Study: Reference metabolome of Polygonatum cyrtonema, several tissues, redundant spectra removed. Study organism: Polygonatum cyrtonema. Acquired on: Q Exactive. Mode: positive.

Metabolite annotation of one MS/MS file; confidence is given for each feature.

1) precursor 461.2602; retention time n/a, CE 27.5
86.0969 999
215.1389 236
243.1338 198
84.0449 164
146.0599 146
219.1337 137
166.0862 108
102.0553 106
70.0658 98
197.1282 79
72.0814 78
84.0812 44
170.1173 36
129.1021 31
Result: Ion formula C20H37N4O8+; adduct and structure open. (p = 0.97).
Annotated peaks: 70.0658 = C4H8N+ | 72.0814 = C4H10N+ | 84.0449 = C4H6NO+ | 84.0812 = C5H10N+ | 86.0969 = C5H12N+ | 102.0553 = C4H8NO2+ | 146.0599 = C9H8NO+ | 166.0862 = C9H12NO2+ | 197.1282 = C10H17N2O2+ | 215.1389 = C10H19N2O3+ | 219.1337 = C9H19N2O4+ | 243.1338 = C11H19N2O4+

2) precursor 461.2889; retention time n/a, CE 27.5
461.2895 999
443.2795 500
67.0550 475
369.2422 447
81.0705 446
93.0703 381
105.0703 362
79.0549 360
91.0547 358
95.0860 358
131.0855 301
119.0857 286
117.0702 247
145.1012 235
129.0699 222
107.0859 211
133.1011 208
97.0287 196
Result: Ion formula C27H41O6+; adduct and structure open. (p = 0.99).
Annotated peaks: 67.0550 = C5H7+ | 79.0549 = C6H7+ | 81.0705 = C6H9+ | 91.0547 = C7H7+ | 93.0703 = C7H9+ | 95.0860 = C7H11+ | 97.0287 = C5H5O2+ | 105.0703 = C8H9+ | 107.0859 = C8H11+ | 117.0702 = C9H9+ | 119.0857 = C9H11+ | 129.0699 = C10H9+ | 131.0855 = C10H11+ | 133.1011 = C10H13+ | 145.1012 = C11H13+ | 369.2422 = C24H33O3+ loss of C3H8O3 | 443.2795 = C27H39O5+ loss of H2O | 461.2895 = precursor

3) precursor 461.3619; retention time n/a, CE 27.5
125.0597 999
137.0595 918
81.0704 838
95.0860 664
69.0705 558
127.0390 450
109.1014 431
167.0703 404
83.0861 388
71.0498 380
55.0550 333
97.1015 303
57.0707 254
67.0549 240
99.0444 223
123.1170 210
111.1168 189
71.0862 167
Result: Ion formula C29H49O4+; adduct and structure open. (p = 0.99).
Annotated peaks: 55.0550 = C4H7+ | 57.0707 = C4H9+ | 67.0549 = C5H7+ | 69.0705 = C5H9+ | 71.0498 = C4H7O+ | 71.0862 = C5H11+ | 81.0704 = C6H9+ | 83.0861 = C6H11+ | 95.0860 = C7H11+ | 97.1015 = C7H13+ | 99.0444 = C5H7O2+ | 109.1014 = C8H13+ | 111.1168 = C8H15+ | 123.1170 = C9H15+ | 125.0597 = C7H9O2+ | 127.0390 = C6H7O3+ | 137.0595 = C8H9O2+ | 167.0703 = C9H11O3+

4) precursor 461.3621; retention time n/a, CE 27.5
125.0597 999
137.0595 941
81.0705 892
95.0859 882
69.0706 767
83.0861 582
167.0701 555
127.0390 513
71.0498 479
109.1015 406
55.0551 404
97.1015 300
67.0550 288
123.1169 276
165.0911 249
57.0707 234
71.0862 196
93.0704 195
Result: Ion formula C29H49O4+; adduct and structure open. (p = 0.99).
Annotated peaks: 55.0551 = C4H7+ | 57.0707 = C4H9+ | 67.0550 = C5H7+ | 69.0706 = C5H9+ | 71.0498 = C4H7O+ | 71.0862 = C5H11+ | 81.0705 = C6H9+ | 83.0861 = C6H11+ | 93.0704 = C7H9+ | 95.0859 = C7H11+ | 97.1015 = C7H13+ | 109.1015 = C8H13+ | 123.1169 = C9H15+ | 125.0597 = C7H9O2+ | 127.0390 = C6H7O3+ | 137.0595 = C8H9O2+ | 165.0911 = C10H13O2+ | 167.0701 = C9H11O3+

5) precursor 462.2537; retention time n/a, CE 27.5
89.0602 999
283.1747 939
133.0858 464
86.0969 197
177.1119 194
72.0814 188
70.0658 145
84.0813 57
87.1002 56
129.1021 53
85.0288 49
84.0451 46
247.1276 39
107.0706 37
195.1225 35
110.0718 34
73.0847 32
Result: C18H40NO12+; most likely C18H36O12 as [M+NH4]+. No structure assigned. Likely class: Organooxygen compounds. (p = 0.95).
Chance of each structure for C18H36O12 [M+NH4]+: OCCOCCOCCOCCOCCOCCOC1OC(CO)C(O)C(O)C1O (in silico): 0.20 | not listed: 0.80
Annotated peaks: 85.0288 = C4H5O2+ | 89.0602 = C4H9O2+ | 133.0858 = C6H13O3+ | 177.1119 = C8H17O4+ | 283.1747 = C12H27O7+ loss of C6H13NO5

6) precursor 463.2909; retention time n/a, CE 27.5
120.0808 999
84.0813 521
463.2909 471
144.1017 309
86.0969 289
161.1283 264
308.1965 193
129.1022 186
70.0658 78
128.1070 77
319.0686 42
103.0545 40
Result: C24H39N4O5+; most likely C24H38N4O5 as [M+H]+. No structure assigned. Likely class: Polypeptides. (p = 0.98).
Chance of each structure for C24H38N4O5 [M+H]+: COC(=O)C(CCCCN)NC(=O)C(Cc1ccccc1)NC(=O)C(CC(C)C)NC(C)=O (in silico): 0.14 | CCC(C)C(NC(C)=O)C(=O)NC(Cc1ccccc1)C(=O)NC(CCCCN)C(=O)OC (in silico): 0.05 | not listed: 0.81
Annotated peaks: 70.0658 = C4H8N+ | 84.0813 = C5H10N+ | 86.0969 = C5H12N+ | 103.0545 = C8H7+ | 120.0808 = C8H10N+ | 128.1070 = C7H14NO+ | 129.1022 = C6H13N2O+ | 144.1017 = C7H14NO2+ | 161.1283 = C7H17N2O2+ | 308.1965 = C16H26N3O3+ loss of C8H13NO2 | 463.2909 = precursor

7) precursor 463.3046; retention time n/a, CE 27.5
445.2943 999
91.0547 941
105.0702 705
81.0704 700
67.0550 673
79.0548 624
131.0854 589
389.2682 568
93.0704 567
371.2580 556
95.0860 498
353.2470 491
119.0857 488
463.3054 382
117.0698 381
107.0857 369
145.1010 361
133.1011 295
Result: Ion formula C27H43O6+; adduct and structure open. (p = 0.93).
Annotated peaks: 67.0550 = C5H7+ | 79.0548 = C6H7+ | 81.0704 = C6H9+ | 91.0547 = C7H7+ | 93.0704 = C7H9+ | 95.0860 = C7H11+ | 105.0702 = C8H9+ | 107.0857 = C8H11+ | 117.0698 = C9H9+ | 119.0857 = C9H11+ | 131.0854 = C10H11+ | 133.1011 = C10H13+ | 145.1010 = C11H13+ | 353.2470 = C24H33O2+ loss of C3H10O4 | 371.2580 = C24H35O3+ loss of C3H8O3 | 389.2682 = C24H37O4+ loss of C3H6O2 | 445.2943 = C27H41O5+ loss of H2O | 463.3054 = precursor

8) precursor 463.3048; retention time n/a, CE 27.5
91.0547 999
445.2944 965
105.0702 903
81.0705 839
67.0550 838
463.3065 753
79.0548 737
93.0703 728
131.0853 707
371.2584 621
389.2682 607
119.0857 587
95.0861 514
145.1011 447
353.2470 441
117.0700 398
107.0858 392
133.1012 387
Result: Ion formula C27H43O6+; adduct and structure open. (p = 0.93).
Annotated peaks: 67.0550 = C5H7+ | 79.0548 = C6H7+ | 81.0705 = C6H9+ | 91.0547 = C7H7+ | 93.0703 = C7H9+ | 95.0861 = C7H11+ | 105.0702 = C8H9+ | 107.0858 = C8H11+ | 117.0700 = C9H9+ | 119.0857 = C9H11+ | 131.0853 = C10H11+ | 133.1012 = C10H13+ | 145.1011 = C11H13+ | 353.2470 = C24H33O2+ loss of C3H10O4 | 371.2584 = C24H35O3+ loss of C3H8O3 | 389.2682 = C24H37O4+ loss of C3H6O2 | 445.2944 = C27H41O5+ loss of H2O | 463.3065 = precursor

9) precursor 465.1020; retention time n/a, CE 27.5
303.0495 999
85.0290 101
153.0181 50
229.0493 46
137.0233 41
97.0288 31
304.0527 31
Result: [M+H]+, C21H20O12, O=c1c(OC2OC(CO)C(O)C(O)C2O)c(-c2ccc(O)c(O)c2)oc2cc(O)cc(O)c12, Hyperoside [level 2] The spectrum does not separate it from Isoquercitroside (O=c1c(OC2OC(C(O)CO)C(O)C2O)c(-c2ccc(O)c(O)c2)oc2cc(O)cc(O)c12).
Annotated peaks: 85.0290 = C4H5O2+ | 97.0288 = C5H5O2+ | 137.0233 = C7H5O3+ | 153.0181 = C7H5O4+ | 229.0493 = C13H9O4+ | 303.0495 = C15H11O7+ loss of C6H10O5

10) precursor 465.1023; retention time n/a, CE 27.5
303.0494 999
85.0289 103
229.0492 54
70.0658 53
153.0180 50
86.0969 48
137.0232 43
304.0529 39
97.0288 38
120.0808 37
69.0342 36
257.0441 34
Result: Putatively Hyperoside (C21H20O12, [M+H]+): OC1C(O)C(CO)OC(Oc2c(-c3ccc(O)c(O)c3)oc3cc(O)cc(O)c3c2=O)C1O Could also be Isoquercitroside (O=c1c(OC2OC(C(O)CO)C(O)C2O)c(-c2ccc(O)c(O)c2)oc2cc(O)cc(O)c12).
Annotated peaks: 69.0342 = C4H5O+ | 85.0289 = C4H5O2+ | 97.0288 = C5H5O2+ | 137.0232 = C7H5O3+ | 153.0180 = C7H5O4+ | 229.0492 = C13H9O4+ | 257.0441 = C14H9O5+ | 303.0494 = C15H11O7+ loss of C6H10O5

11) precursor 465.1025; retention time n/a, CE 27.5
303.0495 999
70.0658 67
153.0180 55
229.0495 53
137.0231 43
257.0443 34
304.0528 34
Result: Ion formula C21H21O12+; adduct and structure open. (p = 1.00).
Annotated peaks: 137.0231 = C7H5O3+ | 153.0180 = C7H5O4+ | 229.0495 = C13H9O4+ | 303.0495 = C15H11O7+ loss of C6H10O5

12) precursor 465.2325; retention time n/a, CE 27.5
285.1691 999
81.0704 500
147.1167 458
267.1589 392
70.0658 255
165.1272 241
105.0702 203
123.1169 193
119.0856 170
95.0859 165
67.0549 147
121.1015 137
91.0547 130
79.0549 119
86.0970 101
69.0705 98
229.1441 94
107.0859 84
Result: Best formula C21H36O11 as [M+H]+; not identified further.
Annotated peaks: 67.0549 = C5H7+ | 69.0705 = C5H9+ | 79.0549 = C6H7+ | 81.0704 = C6H9+ | 91.0547 = C7H7+ | 95.0859 = C7H11+ | 105.0702 = C8H9+ | 107.0859 = C8H11+ | 119.0856 = C9H11+ | 121.1015 = C9H13+ | 123.1169 = C9H15+ | 147.1167 = C11H15+ | 165.1272 = C11H17O+ | 229.1441 = C12H21O4+ | 267.1589 = C15H23O4+ loss of C6H14O7 | 285.1691 = C15H25O5+ loss of C6H12O6

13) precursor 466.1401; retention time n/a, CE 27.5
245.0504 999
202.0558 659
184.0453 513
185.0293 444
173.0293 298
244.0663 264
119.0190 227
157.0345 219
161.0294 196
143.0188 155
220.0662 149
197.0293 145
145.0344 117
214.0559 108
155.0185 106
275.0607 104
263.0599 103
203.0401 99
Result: Not annotated.

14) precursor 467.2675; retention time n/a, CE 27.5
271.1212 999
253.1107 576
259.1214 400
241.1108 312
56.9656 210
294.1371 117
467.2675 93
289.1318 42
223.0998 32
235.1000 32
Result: Unknown.

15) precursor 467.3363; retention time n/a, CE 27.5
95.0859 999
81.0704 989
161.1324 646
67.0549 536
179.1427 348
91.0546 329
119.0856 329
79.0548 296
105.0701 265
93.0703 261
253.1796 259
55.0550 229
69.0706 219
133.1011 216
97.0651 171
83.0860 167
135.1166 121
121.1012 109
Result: Ion formula probably C27H47O6+. (p = 0.69).
Annotated peaks: 55.0550 = C4H7+ | 67.0549 = C5H7+ | 69.0706 = C5H9+ | 79.0548 = C6H7+ | 81.0704 = C6H9+ | 83.0860 = C6H11+ | 91.0546 = C7H7+ | 93.0703 = C7H9+ | 95.0859 = C7H11+ | 97.0651 = C6H9O+ | 105.0701 = C8H9+ | 119.0856 = C9H11+ | 121.1012 = C9H13+ | 133.1011 = C10H13+ | 135.1166 = C10H15+ | 161.1324 = C12H17+ | 179.1427 = C12H19O+ | 253.1796 = C15H25O3+

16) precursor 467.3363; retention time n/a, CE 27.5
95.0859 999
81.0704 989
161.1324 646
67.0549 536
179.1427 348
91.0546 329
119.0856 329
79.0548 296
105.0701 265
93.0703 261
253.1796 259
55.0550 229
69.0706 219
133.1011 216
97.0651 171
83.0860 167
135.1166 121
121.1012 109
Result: Ion formula probably C27H47O6+. (p = 0.69).
Annotated peaks: 55.0550 = C4H7+ | 67.0549 = C5H7+ | 69.0706 = C5H9+ | 79.0548 = C6H7+ | 81.0704 = C6H9+ | 83.0860 = C6H11+ | 91.0546 = C7H7+ | 93.0703 = C7H9+ | 95.0859 = C7H11+ | 97.0651 = C6H9O+ | 105.0701 = C8H9+ | 119.0856 = C9H11+ | 121.1012 = C9H13+ | 133.1011 = C10H13+ | 135.1166 = C10H15+ | 161.1324 = C12H17+ | 179.1427 = C12H19O+ | 253.1796 = C15H25O3+

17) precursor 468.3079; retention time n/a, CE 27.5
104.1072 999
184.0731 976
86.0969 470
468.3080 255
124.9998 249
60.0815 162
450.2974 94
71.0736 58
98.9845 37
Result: [M+H]+ of LPC 14:0, C22H46NO7P (rule-based lipid annotation).
Annotated peaks: 60.0815 = C3H10N+ | 86.0969 = C5H12N+ | 104.1072 = C5H14NO+ | 124.9998 = C2H6O4P+ | 184.0731 = C5H15NO4P+ | 450.2974 = C22H45NO6P+ loss of H2O | 468.3080 = precursor

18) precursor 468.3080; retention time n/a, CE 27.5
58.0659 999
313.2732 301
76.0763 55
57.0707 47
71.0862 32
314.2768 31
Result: Ion formula C22H47NO7P+; adduct and structure open. Likely class: Glycerophospholipids. (p = 0.97).
Annotated peaks: 57.0707 = C4H9+ | 58.0659 = C3H8N+ | 76.0763 = C3H10NO+ | 313.2732 = C19H37O3+ loss of C3H10NO4P

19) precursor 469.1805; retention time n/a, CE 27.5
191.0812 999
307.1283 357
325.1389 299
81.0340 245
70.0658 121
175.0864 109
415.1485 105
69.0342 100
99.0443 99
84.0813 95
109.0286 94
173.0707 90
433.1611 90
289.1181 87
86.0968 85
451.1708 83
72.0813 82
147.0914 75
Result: C21H29N2O10+; most likely C21H28N2O10 as [M+H]+. No structure assigned. (p = 0.91).
Annotated peaks: 69.0342 = C4H5O+ | 70.0658 = C4H8N+ | 72.0813 = C4H10N+ | 81.0340 = C5H5O+ | 84.0813 = C5H10N+ | 86.0968 = C5H12N+ | 99.0443 = C5H7O2+ | 109.0286 = C6H5O2+ | 147.0914 = C9H11N2+ | 173.0707 = C10H9N2O+ | 175.0864 = C10H11N2O+ | 191.0812 = C10H11N2O2+ | 289.1181 = C15H17N2O4+ loss of C6H12O6 | 307.1283 = C15H19N2O5+ loss of C6H10O5 | 325.1389 = C15H21N2O6+ loss of C6H8O4 | 415.1485 = C18H25NO10+• | 433.1611 = C21H25N2O8+ loss of 2 H2O | 451.1708 = C21H27N2O9+ loss of H2O

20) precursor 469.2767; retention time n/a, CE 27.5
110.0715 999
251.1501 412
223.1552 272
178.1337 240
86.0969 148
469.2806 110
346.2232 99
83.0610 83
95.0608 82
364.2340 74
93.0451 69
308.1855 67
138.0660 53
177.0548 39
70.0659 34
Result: C21H37N6O6+; most likely C21H36N6O6 as [M+H]+. No structure assigned. Likely class: Polypeptides. (p = 0.94).
Annotated peaks: 83.0610 = C4H7N2+ | 86.0969 = C5H12N+ | 93.0451 = C5H5N2+ | 95.0608 = C5H7N2+ | 110.0715 = C5H8N3+ | 138.0660 = C6H8N3O+ | 178.1337 = C10H16N3+ | 308.1855 = C17H26NO4+ loss of C4H11N5O2 | 364.2340 = C18H30N5O3+ loss of C3H7NO3 | 469.2806 = precursor

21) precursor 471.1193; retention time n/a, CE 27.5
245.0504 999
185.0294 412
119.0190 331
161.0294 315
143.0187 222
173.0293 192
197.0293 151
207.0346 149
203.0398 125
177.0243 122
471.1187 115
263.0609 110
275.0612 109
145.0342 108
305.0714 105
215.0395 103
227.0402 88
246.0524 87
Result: Unassigned.

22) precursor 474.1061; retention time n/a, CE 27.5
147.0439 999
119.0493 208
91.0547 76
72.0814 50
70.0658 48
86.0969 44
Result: Unknown.

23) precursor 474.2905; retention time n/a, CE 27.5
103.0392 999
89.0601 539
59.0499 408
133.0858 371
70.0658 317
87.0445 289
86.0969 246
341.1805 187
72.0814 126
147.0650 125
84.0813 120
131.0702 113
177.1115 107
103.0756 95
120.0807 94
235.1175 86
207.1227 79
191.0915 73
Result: Ion formula C20H44NO11+; adduct and structure open. (p = 0.96).
Annotated peaks: 59.0499 = C3H7O+ | 87.0445 = C4H7O2+ | 89.0601 = C4H9O2+ | 103.0392 = C4H7O3+ | 103.0756 = C5H11O2+ | 131.0702 = C6H11O3+ | 133.0858 = C6H13O3+ | 147.0650 = C6H11O4+ | 177.1115 = C8H17O4+ | 191.0915 = C8H15O5+ | 207.1227 = C9H19O5+ | 235.1175 = C10H19O6+ | 341.1805 = C14H29O9+ loss of C6H15NO2

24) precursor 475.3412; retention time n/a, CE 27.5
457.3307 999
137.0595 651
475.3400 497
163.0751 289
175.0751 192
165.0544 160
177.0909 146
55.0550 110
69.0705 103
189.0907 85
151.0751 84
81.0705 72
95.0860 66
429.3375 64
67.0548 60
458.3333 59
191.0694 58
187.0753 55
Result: Ion formula C29H47O5+; adduct and structure open. (p = 0.96).
Annotated peaks: 55.0550 = C4H7+ | 67.0548 = C5H7+ | 69.0705 = C5H9+ | 81.0705 = C6H9+ | 95.0860 = C7H11+ | 137.0595 = C8H9O2+ | 151.0751 = C9H11O2+ | 163.0751 = C10H11O2+ | 165.0544 = C9H9O3+ | 175.0751 = C11H11O2+ | 177.0909 = C11H13O2+ | 187.0753 = C12H11O2+ | 189.0907 = C12H13O2+ | 429.3375 = C28H45O3+ loss of CH2O2 | 457.3307 = C29H45O4+ loss of H2O | 475.3400 = precursor

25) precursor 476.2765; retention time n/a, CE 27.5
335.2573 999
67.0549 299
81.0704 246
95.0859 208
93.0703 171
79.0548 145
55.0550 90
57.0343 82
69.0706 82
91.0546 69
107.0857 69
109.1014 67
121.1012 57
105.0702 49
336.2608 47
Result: Level 3: LPE 18:3 | C23H42NO7P | [M+H]+.
Annotated peaks: 55.0550 = C4H7+ | 57.0343 = C3H5O+ | 67.0549 = C5H7+ | 69.0706 = C5H9+ | 79.0548 = C6H7+ | 81.0704 = C6H9+ | 91.0546 = C7H7+ | 93.0703 = C7H9+ | 95.0859 = C7H11+ | 105.0702 = C8H9+ | 107.0857 = C8H11+ | 109.1014 = C8H13+ | 121.1012 = C9H13+ | 335.2573 = C21H35O3+ loss of C2H8NO4P

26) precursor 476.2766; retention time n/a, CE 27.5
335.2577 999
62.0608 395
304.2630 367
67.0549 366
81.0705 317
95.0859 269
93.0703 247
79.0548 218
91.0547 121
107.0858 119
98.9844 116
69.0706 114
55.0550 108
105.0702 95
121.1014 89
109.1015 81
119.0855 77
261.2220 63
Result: [M+H]+ of LPE 18:3, C23H42NO7P (rule-based lipid annotation).
Annotated peaks: 55.0550 = C4H7+ | 62.0608 = C2H8NO+ | 67.0549 = C5H7+ | 69.0706 = C5H9+ | 79.0548 = C6H7+ | 81.0705 = C6H9+ | 91.0547 = C7H7+ | 93.0703 = C7H9+ | 95.0859 = C7H11+ | 98.9844 = H4O4P+ | 105.0702 = C8H9+ | 107.0858 = C8H11+ | 109.1015 = C8H13+ | 119.0855 = C9H11+ | 121.1014 = C9H13+ | 261.2220 = C18H29O+ | 304.2630 = C20H34NO+ loss of C3H9O6P | 335.2577 = C21H35O3+ loss of C2H8NO4P

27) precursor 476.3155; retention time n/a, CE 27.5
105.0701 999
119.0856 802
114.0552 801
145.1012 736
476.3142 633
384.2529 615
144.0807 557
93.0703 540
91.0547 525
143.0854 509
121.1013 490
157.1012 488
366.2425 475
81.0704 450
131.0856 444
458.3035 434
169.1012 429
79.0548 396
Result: Ion C31H42NO3+; neutral C31H41NO3, RDBE 12; structure open.
Annotated peaks: 79.0548 = C6H7+ | 81.0704 = C6H9+ | 91.0547 = C7H7+ | 93.0703 = C7H9+ | 105.0701 = C8H9+ | 114.0552 = C5H8NO2+ | 119.0856 = C9H11+ | 121.1013 = C9H13+ | 131.0856 = C10H11+ | 143.0854 = C11H11+ | 144.0807 = C10H10N+ | 145.1012 = C11H13+ | 157.1012 = C12H13+ | 169.1012 = C13H13+ | 366.2425 = C24H32NO2+ loss of C7H10O | 384.2529 = C24H34NO3+ loss of C7H8 | 476.3142 = precursor

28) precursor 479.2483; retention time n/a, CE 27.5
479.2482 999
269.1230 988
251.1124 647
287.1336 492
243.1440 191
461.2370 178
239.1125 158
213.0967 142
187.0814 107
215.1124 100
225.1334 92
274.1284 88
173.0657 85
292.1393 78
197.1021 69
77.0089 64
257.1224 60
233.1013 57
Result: Unassigned.

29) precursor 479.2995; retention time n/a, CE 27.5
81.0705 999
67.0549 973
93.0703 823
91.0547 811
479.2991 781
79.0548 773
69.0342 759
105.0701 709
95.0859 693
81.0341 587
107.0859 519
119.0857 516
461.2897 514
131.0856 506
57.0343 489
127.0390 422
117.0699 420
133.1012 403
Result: Ion formula C27H43O7+; adduct and structure open. (p = 0.93).
Annotated peaks: 57.0343 = C3H5O+ | 67.0549 = C5H7+ | 69.0342 = C4H5O+ | 79.0548 = C6H7+ | 81.0341 = C5H5O+ | 81.0705 = C6H9+ | 91.0547 = C7H7+ | 93.0703 = C7H9+ | 95.0859 = C7H11+ | 105.0701 = C8H9+ | 107.0859 = C8H11+ | 117.0699 = C9H9+ | 119.0857 = C9H11+ | 127.0390 = C6H7O3+ | 131.0856 = C10H11+ | 133.1012 = C10H13+ | 461.2897 = C27H41O6+ loss of H2O | 479.2991 = precursor
